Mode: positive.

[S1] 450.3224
81.071 (7, C6H9+), 95.086 (6, C7H11+), 135.117 (7, C10H15+), 145.102 (7, C11H13+), 147.117 (10, C11H15+), 159.117 (24, C12H15+), 161.133 (14, C12H17+), 173.133 (10, C13H17+), 175.149 (6, C13H19+), 193.123 (6, C12H17O2+), 199.149 (7, C15H19+), 207.138 (7, C13H19O2+), 213.164 (9, C16H21+), 319.243 (9, C24H31+ loss of C2H13NO5), 337.253 (25, C24H33O+ loss of C2H11NO4), 355.264 (100, C24H35O2+ loss of C2H9NO3), 356.267 (6), 373.275 (10, C24H37O3+ loss of C2H7NO2)
Annotation?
The ion is C26H44NO5+. Class: Steroids and steroid derivatives. Estimated probability 0.97. Elutes at 16.6 min.

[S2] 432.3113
95.086 (6, C7H11+), 109.102 (6, C8H13+), 120.081 (8, C8H10N+), 121.102 (8, C9H13+), 133.102 (6, C10H13+), 135.117 (7, C10H15+), 145.102 (7, C11H13+), 147.117 (12, C11H15+), 159.117 (22, C12H15+), 161.133 (13, C12H17+), 173.133 (9, C13H17+), 199.149 (7, C15H19+), 207.139 (7, C13H19O2+), 213.165 (8, C16H21+), 319.243 (12, C24H31+ loss of C2H11NO4), 337.254 (42, C24H33O+ loss of C2H9NO3), 355.264 (100, C24H35O2+ loss of C2H7NO2), 373.275 (10, C24H37O3+ loss of C2H5NO)
What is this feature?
The ion is C26H42NO4+. Class: Steroids and steroid derivatives. Estimated probability 0.97. Elutes at 16.7 min.

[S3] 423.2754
81.071 (17, C6H9+), 95.086 (18, C7H11+), 107.086 (16, C8H11+), 109.102 (13, C8H13+), 121.101 (14, C9H13+), 123.081 (19, C8H11O+), 145.102 (20, C11H13+), 157.102 (15, C12H13+), 159.117 (16, C12H15+), 209.133 (19, C16H17+), 227.144 (16, C16H19O+ loss of C8H20O5), 315.211 (19), 323.238 (20, C23H31O+ loss of CH8O5), 333.222 (61, C24H29O+ loss of H10O5), 341.248 (16, C23H33O2+ loss of CH6O4), 351.233 (100, C24H31O2+ loss of H8O4), 369.243 (73, C24H33O3+ loss of 3 H2O), 387.254 (98, C24H35O4+ loss of 2 H2O)
Which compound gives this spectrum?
C24H39O6+; most likely C24H38O6 as [M+H]+. No structure assigned. Class: Steroids and steroid derivatives. Estimated probability 0.85. Elutes at 16.6 min.
Structure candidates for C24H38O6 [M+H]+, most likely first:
  16% CC(CCC(=O)O)C1CCC2C3C(O)CC4CC(O)CCC4(C)C3C(=O)C(O)C12C
  13% CC(CCC(=O)O)C1CCC2C3C(=O)C(O)C4CC(O)CCC4(C)C3CC(O)C12C
  71% not listed

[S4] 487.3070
95.086 (57, C7H11+), 107.086 (41, C8H11+), 109.102 (39, C8H13+), 119.086 (37, C9H11+), 121.102 (41, C9H13+), 133.102 (42, C10H13+), 135.117 (45, C10H15+), 145.102 (40, C11H13+), 147.117 (39, C11H15+), 149.097 (100, C10H13O+), 159.117 (53, C12H15+), 161.133 (43, C12H17+), 173.133 (75, C13H17+), 175.149 (37, C13H19+), 177.128 (57, C12H17O+), 185.133 (58, C14H17+), 187.149 (54, C14H19+), 191.144 (42, C13H19O+)
What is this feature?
The ion is C29H43O6+. Estimated probability 1.00. Elutes at 16.7 min.

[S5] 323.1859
81.071 (12, C6H9+), 93.071 (11, C7H9+), 95.086 (16, C7H11+), 107.086 (11, C8H11+), 109.065 (16, C7H9O+), 109.102 (14, C8H13+), 111.081 (13, C7H11O+), 121.102 (13, C9H13+), 123.081 (11, C8H11O+), 149.133 (10, C11H17+ loss of C7H10O5), 151.076 (100, C9H11O2+ loss of C9H16O3), 163.076 (10, C10H11O2+ loss of C8H16O3), 189.092 (9, C12H13O2+ loss of C6H14O3), 191.107 (53, C12H15O2+ loss of C6H12O3), 259.170 (10, C17H23O2+ loss of CH2O2 + H2O), 287.165 (10, C18H23O3+ loss of 2 H2O), 305.176 (12, C18H25O4+ loss of H2O), 323.185 (9, C18H27O5+ precursor)
Identity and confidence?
The ion is C18H27O5+. Estimated probability 0.98. Elutes at 16.4 min.

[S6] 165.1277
81.071 (37, C6H9+ loss of C5H8O), 91.055 (25, C7H7+ loss of C4H10O), 93.071 (25, C7H9+ loss of C4H8O), 95.086 (31, C7H11+ loss of C4H6O), 105.071 (68, C8H9+ loss of C3H8O), 107.086 (76, C8H11+ loss of C3H6O), 109.065 (19, C7H9O+ loss of C4H8), 109.102 (34, C8H13+ loss of C3H4O), 119.086 (80, C9H11+ loss of C2H6O), 120.081 (46), 121.102 (42, C9H13+ loss of C2H4O), 123.045 (30), 123.081 (41, C8H11O+ loss of C3H6), 123.117 (23, C9H15+ loss of C2H2O), 137.097 (23, C9H13O+ loss of C2H4), 147.081 (30), 147.117 (86, C11H15+ loss of H2O), 165.128 (100, C11H17O+ precursor)
What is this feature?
Formula only (level 4): ion C11H17O+; adduct uncertain. Elutes at 16.5 min.

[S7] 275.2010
81.071 (24, C6H9+ loss of C12H18O2), 91.055 (20, C7H7+ loss of C11H20O2), 93.071 (18, C7H9+ loss of C11H18O2), 95.086 (24, C7H11+ loss of C11H16O2), 105.071 (50, C8H9+ loss of C10H18O2), 107.086 (19, C8H11+ loss of C10H16O2), 119.086 (68, C9H11+ loss of C9H16O2), 133.102 (48, C10H13+ loss of C8H14O2), 145.102 (20, C11H13+ loss of C7H14O2), 147.081 (31, C10H11O+ loss of C8H16O), 147.117 (43, C11H15+ loss of C7H12O2), 159.117 (25, C12H15+ loss of C6H12O2), 161.097 (26, C11H13O+ loss of C7H14O), 161.133 (23, C12H17+ loss of C6H10O2), 165.092 (30, C10H13O2+ loss of C8H14), 185.133 (19, C14H17+ loss of C4H10O2), 257.191 (20, C18H25O+ loss of H2O), 275.202 (100, C18H27O2+ precursor)
Best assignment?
The ion is C18H27O2+. Class: Fatty Acyls. Estimated probability 1.00. Elutes at 16.6 min.

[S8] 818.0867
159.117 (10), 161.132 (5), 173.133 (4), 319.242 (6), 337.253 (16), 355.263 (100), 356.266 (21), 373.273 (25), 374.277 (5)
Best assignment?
No confident match or formula. Elutes at 16.6 min.

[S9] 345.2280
79.055 (17, C6H7+), 81.071 (20, C6H9+), 93.071 (31, C7H9+), 95.086 (18, C7H11+), 97.102 (24, C7H13+), 107.086 (17, C8H11+), 119.086 (14, C9H11+), 121.102 (87, C9H13+), 123.081 (30, C8H11O+), 125.097 (45, C8H13O+), 137.097 (16, C9H13O+), 171.102 (24, C9H15O3+ loss of C9H18O3), 189.113 (41, C9H17O4+ loss of C9H16O2), 263.202 (14, C17H27O2+ loss of CH6O4), 273.186 (39, C18H25O2+ loss of H8O4), 291.197 (100, C18H27O3+ loss of 3 H2O), 309.207 (24, C18H29O4+ loss of 2 H2O), 327.233 (13)
Annotation?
C18H33O6+; most likely C18H32O6 as [M+H]+. No structure assigned. Estimated probability 0.95. Elutes at 16.7 min.

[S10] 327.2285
70.066 (27, C4H8N+), 81.071 (7, C6H9+), 86.097 (58, C5H12N+), 93.071 (6, C7H9+), 95.086 (8, C7H11+), 97.065 (7, C6H9O+), 98.985 (11), 99.081 (6, C6H11O+), 107.086 (6, C8H11+), 109.066 (6, C7H9O+), 109.102 (6, C8H13+), 116.071 (100, C5H10NO2+), 121.102 (7, C9H13+), 123.081 (12, C8H11O+), 133.102 (4, C10H13+ loss of C7H18N2O4), 184.170 (14, C11H22NO+ loss of C6H9NO3), 273.185 (5), 291.195 (6)
Which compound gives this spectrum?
C17H31N2O4+; most likely C17H30N2O4 as [M+H]+. No structure assigned. Class: Carboxylic acids and derivatives. Estimated probability 1.00. Elutes at 16.6 min.

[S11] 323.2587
69.071 (57, C5H9+), 81.071 (76, C6H9+), 83.086 (52, C6H11+), 93.071 (36, C7H9+), 95.086 (100, C7H11+), 107.086 (55, C8H11+), 109.065 (78, C7H9O+), 109.102 (71, C8H13+), 111.045 (29), 111.081 (43, C7H11O+), 121.102 (54, C9H13+), 123.117 (43, C9H15+), 125.060 (26), 133.102 (37, C10H13+ loss of C10H22O3), 135.117 (29, C10H15+ loss of C10H20O3), 137.097 (32, C9H13O+ loss of C11H22O2), 147.117 (31, C11H15+ loss of C9H20O3), 149.133 (28, C11H17+ loss of C9H18O3)
Identity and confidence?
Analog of FA 20:4; mass difference +18.0106, +H2O. That gives C20H35O3+. Likely change: water added: a hydrated form, or a less dehydrated ion of the same compound. The formula is firmer than the structure. Elutes at 16.6 min.

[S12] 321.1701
95.050 (22, C6H7O+), 107.086 (20, C8H11+), 121.102 (44, C9H13+), 123.045 (48, C7H7O2+ loss of C11H18O3), 141.055 (30, C7H9O3+ loss of C11H16O2), 145.102 (35, C11H13+ loss of C7H12O5), 161.097 (31, C11H13O+ loss of C7H12O4), 163.112 (100, C11H15O+ loss of C7H10O4), 175.112 (24, C12H15O+ loss of C6H10O4), 181.123 (55, C11H17O2+ loss of C7H8O3), 239.144 (24, C17H19O+ loss of CH6O4), 243.139 (22, C16H19O2+ loss of C2H6O3), 250.189 (21), 257.154 (42, C17H21O2+ loss of CH2O2 + H2O), 267.139 (62, C18H19O2+ loss of 3 H2O), 285.150 (78, C18H21O3+ loss of 2 H2O), 303.160 (61, C18H23O4+ loss of H2O), 321.170 (45, C18H25O5+ precursor)
Identity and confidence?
C18H25O5+; most likely C18H24O5 as [M+H]+. No structure assigned. Estimated probability 0.94. Elutes at 16.5 min.
Structure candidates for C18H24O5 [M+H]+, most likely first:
  4% CC12CCC3C(CCC4(O)C(O)C(=O)C=CC34O)C1CCC2=O
  3% Tricycloalternarene L, CC(CCC(=O)O)C1=CCC2(C)OC3=C(CC12)C(=O)CCC3O
  3% Tricycloalternarene a, CC(CCC(=O)O)C1=CCC2(C)OC3=C(CC12)C(=O)C(O)CC3
  90% not listed

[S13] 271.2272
57.071 (37, C4H9+), 69.071 (59, C5H9+), 71.086 (25, C5H11+), 81.071 (44, C6H9+ loss of C10H22O3), 83.086 (100, C6H11+ loss of C10H20O3), 95.086 (42, C7H11+ loss of C9H20O3), 97.066 (31, C6H9O+ loss of C10H22O2), 97.102 (34, C7H13+ loss of C9H18O3), 107.086 (25, C8H11+ loss of C8H20O3), 109.102 (29, C8H13+ loss of C8H18O3), 115.076 (38, C6H11O2+ loss of C10H20O), 121.102 (27, C9H13+ loss of C7H18O3), 123.081 (32, C8H11O+ loss of C8H20O2), 147.117 (29), 153.128 (25, C10H17O+ loss of C6H14O2), 161.133 (46), 179.144 (31), 217.196 (27)
Annotation?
Level 3: related to FA 14:1, with +C2H4O (+44.0262 Da). So [M+H]+ of C16H30O3. Treat the relationship as a lead only. Elutes at 16.5 min.

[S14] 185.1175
67.055 (9, C5H7+ loss of C5H10O3), 69.071 (21, C5H9+ loss of C5H8O3), 81.071 (43, C6H9+ loss of C4H8O3), 83.086 (11, C6H11+ loss of C4H6O3), 85.066 (10, C5H9O+ loss of C5H8O2), 93.071 (17, C7H9+ loss of C3H8O3), 95.086 (11, C7H11+ loss of C3H6O3), 97.066 (13, C6H9O+ loss of C4H8O2), 97.102 (11, C7H13+ loss of C3H4O3), 107.086 (42, C8H11+ loss of C2H6O3), 109.065 (39, C7H9O+ loss of C3H8O2), 117.980 (8), 121.102 (100, C9H13+ loss of CH2O2 + H2O), 123.117 (87, C9H15+ loss of CH2O3), 125.097 (21, C8H13O+ loss of C2H4O2), 139.112 (49, C9H15O+ loss of CH2O2), 149.097 (16, C10H13O+ loss of 2 H2O), 167.107 (33, C10H15O2+ loss of H2O)
What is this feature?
The ion is C10H17O3+. Estimated probability 1.00. Elutes at 16.7 min.

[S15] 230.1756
81.071 (5, C6H9+ loss of C6H15NO3), 107.086 (5, C8H11+ loss of C4H13NO3), 109.102 (4, C8H13+ loss of C4H11NO3), 111.081 (5, C7H11O+ loss of C5H13NO2), 113.097 (5, C7H13O+ loss of C5H11NO2), 119.086 (6, C9H11+ loss of C3H13NO3), 121.102 (16, C9H13+ loss of C3H11NO3), 135.117 (7, C10H15+ loss of C2H9NO3), 137.097 (15, C9H13O+ loss of C3H11NO2), 147.117 (9, C11H15+ loss of CH9NO3), 148.121 (13), 149.133 (17, C11H17+ loss of CH7NO3), 153.128 (14, C10H17O+ loss of C2H7NO2), 165.128 (9, C11H17O+ loss of CH7NO2), 166.131 (15), 177.128 (31, C12H17O+ loss of 2 H2O + NH3), 195.139 (100, C12H19O2+ loss of H2O + NH3), 213.149 (11, C12H21O3+ loss of NH3)
Which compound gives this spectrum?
C12H24NO3+; most likely C12H20O3 as [M+NH4]+. No structure assigned. Class: Lactones. Estimated probability 0.93. Elutes at 16.5 min.

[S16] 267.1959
81.071 (30, C6H9+ loss of C10H18O3), 83.086 (32, C6H11+ loss of C10H16O3), 93.071 (37, C7H9+ loss of C9H18O3), 95.086 (38, C7H11+ loss of C9H16O3), 107.086 (40, C8H11+ loss of C8H16O3), 109.102 (24, C8H13+ loss of C8H14O3), 119.086 (30, C9H11+ loss of C7H16O3), 121.102 (96, C9H13+ loss of C7H14O3), 123.081 (26, C8H11O+ loss of C8H16O2), 133.102 (41, C10H13+ loss of C6H14O3), 135.117 (41, C10H15+ loss of C6H12O3), 137.096 (66, C9H13O+ loss of C7H14O2), 147.117 (26, C11H15+ loss of C5H12O3), 151.112 (48, C10H15O+ loss of C6H12O2), 153.091 (22), 213.165 (32, C16H21+ loss of 3 H2O), 231.175 (35, C16H23O+ loss of 2 H2O), 249.186 (100, C16H25O2+ loss of H2O)
Identity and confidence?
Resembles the [M+H-2H2O]+ spectrum of FA 18:2;O3 (m/z 293.2111); the precursor differs by -C2H2. Ion formula C16H27O3+. The link is tentative. Elutes at 16.5 min.

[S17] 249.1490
93.071 (12, C7H9+ loss of C8H12O3), 95.086 (7, C7H11+ loss of C8H10O3), 107.086 (11, C8H11+ loss of C7H10O3), 119.086 (9, C9H11+ loss of C6H10O3), 121.102 (11, C9H13+ loss of C6H8O3), 125.097 (18, C8H13O+ loss of C7H8O2), 137.060 (7, C8H9O2+ loss of C7H12O), 147.081 (10, C10H11O+ loss of C5H10O2), 149.133 (8, C11H17+ loss of C4H4O3), 159.117 (15, C12H15+ loss of C3H6O3), 161.097 (11, C11H13O+ loss of C4H8O2), 167.144 (12, C11H19O+ loss of C4H2O2), 168.147 (7), 175.076 (8, C11H11O2+ loss of C4H10O), 185.133 (11, C14H17+ loss of CH2O2 + H2O), 203.144 (25, C14H19O+ loss of CH2O2), 231.139 (21, C15H19O2+ loss of H2O), 249.149 (100, C15H21O3+ precursor)
What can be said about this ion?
C15H21O3+; most likely C15H20O3 as [M+H]+. No structure assigned. Estimated probability 0.85. Elutes at 16.7 min.
Structure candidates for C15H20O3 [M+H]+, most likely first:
  17% parthenolide, C=C1C(=O)OC2C1CCC(C)=CCCC1(C)OC21
  4% Rupestonic acid, C=C(C(=O)O)C1CCC(C)C2CC(=O)C(C)=C2C1
  3% Damsin, C=C1C(=O)OC2C1CCC(C)C1CCC(=O)C12C
  76% not listed

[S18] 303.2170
81.071 (7, C6H9+), 93.071 (13, C7H9+), 95.086 (8, C7H11+), 107.086 (13, C8H11+ loss of C8H20O5), 119.086 (6, C9H11+ loss of C7H20O5), 121.102 (34, C9H13+ loss of C7H18O5), 131.086 (6, C10H11+ loss of C6H20O5), 133.102 (11, C10H13+ loss of C6H18O5), 135.117 (15, C10H15+ loss of C6H16O5), 137.097 (14), 147.117 (8, C11H15+ loss of C5H16O5), 149.097 (6), 151.112 (13), 153.091 (9), 203.180 (7), 213.164 (12, C16H21+ loss of H10O5), 231.175 (17, C16H23O+ loss of H8O4), 249.185 (100, C16H25O2+ loss of 3 H2O)
What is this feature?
Level 3: related to the [M+H]+ ion of 13,14-dihydro Prostaglandin F1-alpha, CCCCCC(O)CCC1C(O)CC(O)C1CCCCCCC(=O)O, with -C4H8 (-56.0626 Da). So [M+H]+ of C16H30O5. The link is tentative. Elutes at 16.5 min.

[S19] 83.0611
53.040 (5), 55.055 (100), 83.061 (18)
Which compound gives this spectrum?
Not annotated. Elutes at 16.7 min.

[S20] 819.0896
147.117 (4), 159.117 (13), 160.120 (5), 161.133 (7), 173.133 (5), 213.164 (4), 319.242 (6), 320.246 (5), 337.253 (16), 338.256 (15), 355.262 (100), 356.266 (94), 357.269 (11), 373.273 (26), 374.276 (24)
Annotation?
Unknown. Elutes at 16.6 min.

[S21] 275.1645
81.071 (20, C6H9+ loss of C11H14O3), 93.071 (17, C7H9+ loss of C10H14O3), 95.086 (19, C7H11+ loss of C10H12O3), 99.045 (15, C5H7O2+ loss of C12H16O), 105.071 (62, C8H9+ loss of C9H14O3), 107.086 (19, C8H11+ loss of C9H12O3), 109.102 (15, C8H13+ loss of C9H10O3), 119.086 (87, C9H11+ loss of C8H12O3), 121.102 (16, C9H13+ loss of C8H10O3), 133.102 (33, C10H13+ loss of C7H10O3), 147.081 (100, C10H11O+ loss of C7H12O2), 147.117 (28, C11H15+ loss of C6H8O3), 149.097 (28, C10H13O+ loss of C7H10O2), 159.117 (14, C12H15+ loss of C5H8O3), 161.097 (63, C11H13O+ loss of C6H10O2), 165.092 (94, C10H13O2+ loss of C7H10O), 175.112 (15, C12H15O+ loss of C5H8O2), 257.154 (20, C17H21O2+ loss of H2O)
What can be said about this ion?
The ion is C17H23O3+. Estimated probability 0.98. Elutes at 16.6 min.

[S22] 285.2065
67.055 (16, C5H7+), 81.071 (22, C6H9+), 83.086 (16, C6H11+), 93.071 (41, C7H9+ loss of C9H20O4), 95.086 (24, C7H11+ loss of C9H18O4), 107.086 (40, C8H11+ loss of C8H18O4), 109.102 (19, C8H13+ loss of C8H16O4), 119.086 (16, C9H11+ loss of C7H18O4), 121.102 (81, C9H13+ loss of C7H16O4), 133.102 (27, C10H13+ loss of C6H16O4), 135.117 (31, C10H15+ loss of C6H14O4), 137.097 (25, C9H13O+ loss of C7H16O3), 147.117 (21, C11H15+ loss of C5H14O4), 151.112 (19, C10H15O+ loss of C6H14O3), 203.180 (15, C15H23+ loss of CH6O4), 213.165 (24, C16H21+ loss of H8O4), 231.175 (24, C16H23O+ loss of 3 H2O), 249.186 (100, C16H25O2+ loss of 2 H2O)
What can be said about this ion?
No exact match. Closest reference: FA 18:2;O3 ([M+H-H2O]+ 311.2217), shifted by -26.0157 (-C2H2). That gives C16H29O4+. The link is tentative. Elutes at 16.6 min.

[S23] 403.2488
95.086 (5, C7H11+), 97.066 (8, C6H9O+), 155.086 (12, C12H11+), 173.097 (10, C12H13O+), 183.117 (5, C14H15+), 185.133 (4, C14H17+), 321.222 (8), 327.196 (46, C21H27O3+ loss of C3H8O2), 339.233 (13, C23H31O2+ loss of CH2O2 + H2O), 341.212 (4, C22H29O3+ loss of C2H6O2), 349.217 (7, C24H29O2+ loss of 3 H2O), 367.228 (14, C24H31O3+ loss of 2 H2O), 385.238 (100, C24H33O4+ loss of H2O), 386.241 (7), 403.249 (20, C24H35O5+ precursor)
What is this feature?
The ion is C24H35O5+. Class: Steroids and steroid derivatives. Estimated probability 1.00. Elutes at 16.5 min.

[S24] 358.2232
71.086 (12, C5H11+), 95.086 (9, C7H11+), 99.081 (16, C6H11O+), 116.108 (22, C6H14NO+), 178.123 (13, C11H16NO+ loss of C7H16O5), 182.118 (28, C10H16NO2+ loss of C8H16O4), 189.092 (9, C12H13O2+ loss of C6H19NO4), 196.134 (18, C11H18NO2+ loss of C7H14O4), 200.129 (17, C10H18NO3+ loss of C8H14O3), 206.118 (16), 207.102 (13), 224.129 (100, C12H18NO3+ loss of C6H14O3), 225.113 (16, C12H17O4+ loss of C6H15NO2), 260.150 (30, C12H22NO5+ loss of C6H10O), 276.196 (11, C17H26NO2+ loss of CH6O4), 294.207 (34, C17H28NO3+ loss of CH2O2 + H2O), 304.192 (15, C18H26NO3+ loss of 3 H2O), 322.202 (39, C18H28NO4+ loss of 2 H2O)
Which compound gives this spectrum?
The ion is C18H32NO6+. Estimated probability 0.96. Elutes at 16.5 min.

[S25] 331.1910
81.071 (21, C6H9+), 93.071 (21, C7H9+), 95.086 (26, C7H11+), 97.066 (14, C6H9O+), 107.086 (15, C8H11+), 109.102 (17, C8H13+), 121.102 (19, C9H13+), 123.081 (14, C8H11O+), 133.102 (13, C10H13+ loss of C10H14O4), 135.117 (15, C10H15+ loss of C10H12O4), 147.117 (20, C11H15+ loss of C9H12O4), 149.133 (23, C11H17+ loss of C9H10O4), 239.180 (28, C18H23+ loss of C2H4O4), 267.175 (18, C19H23O+ loss of CH2O2 + H2O), 277.217 (15), 285.186 (100, C19H25O2+ loss of CH2O2), 313.181 (48, C20H25O3+ loss of H2O), 331.191 (82, C20H27O4+ precursor)
What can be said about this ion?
C20H27O4+; most likely C20H26O4 as [M+H]+. No structure assigned. Estimated probability 0.72. Elutes at 16.5 min.

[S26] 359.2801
69.071 (48, C5H9+), 81.071 (81, C6H9+), 83.086 (41, C6H11+), 93.071 (38, C7H9+), 95.086 (100, C7H11+), 97.065 (32, C6H9O+), 107.086 (58, C8H11+), 109.065 (49), 109.102 (98, C8H13+), 111.081 (80, C7H11O+), 121.102 (71, C9H13+), 123.117 (69, C9H15+), 133.102 (32), 135.117 (38, C10H15+), 137.133 (35, C10H17+), 147.117 (30, C11H15+), 149.133 (44, C11H17+), 177.164 (31)
Best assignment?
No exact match. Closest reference: FA 18:1;O2 ([M+H]+ 315.2530), shifted by +44.0262 (+C2H4O). Formula C20H38O5, [M+H]+. The link is tentative. Elutes at 16.6 min.

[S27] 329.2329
81.071 (56, C6H9+), 93.071 (43, C7H9+), 95.086 (67, C7H11+), 97.065 (59, C6H9O+), 98.985 (74), 99.081 (39, C6H11O+), 107.086 (60, C8H11+), 109.065 (38, C7H9O+), 109.102 (54, C8H13+), 119.086 (35, C9H11+), 121.102 (58, C9H13+), 123.081 (51, C8H11O+), 125.097 (51, C8H13O+), 133.102 (45, C10H13+ loss of C8H20O5), 139.112 (37, C9H15O+ loss of C9H18O4), 247.170 (61, C16H23O2+ loss of C2H10O3), 275.201 (100, C18H27O2+ loss of 3 H2O), 293.211 (73)
What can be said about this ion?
The ion is C18H33O5+. Estimated probability 1.00. Elutes at 16.5 min.

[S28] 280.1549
86.097 (11, C5H12N+ loss of C10H10O4), 120.081 (100, C8H10N+ loss of C7H12O4), 149.024 (7, C8H5O3+ loss of C7H17NO), 150.027 (4), 166.087 (27, C9H12NO2+ loss of C6H10O2), 234.149 (11, C14H20NO2+ loss of CH2O2)
What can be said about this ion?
The ion is C15H22NO4+. Class: Carboxylic acids and derivatives. Estimated probability 1.00. Elutes at 16.5 min.

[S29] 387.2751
67.055 (16, C5H7+), 81.071 (19, C6H9+), 93.071 (14, C7H9+), 95.086 (18, C7H11+), 97.102 (13, C7H13+), 99.081 (15, C6H11O+), 107.086 (18, C8H11+), 109.102 (25, C8H13+), 121.102 (16, C9H13+), 125.097 (21, C8H13O+), 133.102 (14, C10H13+), 135.117 (16, C10H15+), 151.112 (12, C10H15O+), 165.128 (17, C11H17O+), 189.113 (12, C9H17O4+ loss of C12H22O2), 259.207 (14, C18H27O+ loss of C3H12O5), 277.217 (98, C18H29O2+ loss of C3H10O4), 295.228 (100, C18H31O3+ loss of C3H8O3)
Which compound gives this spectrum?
C21H39O6+; most likely C21H38O6 as [M+H]+. No structure assigned. Estimated probability 0.95. Elutes at 16.7 min.

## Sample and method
Species: Mus musculus
Acquired on: Q-Exactive
Study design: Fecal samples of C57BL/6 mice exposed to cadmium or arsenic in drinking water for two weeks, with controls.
Method: nanoLC Q-Exactive positive DDA
Material: feces
Time: 2 weeks exposure
Medium: drinking water
Strain: C57BL/6
Data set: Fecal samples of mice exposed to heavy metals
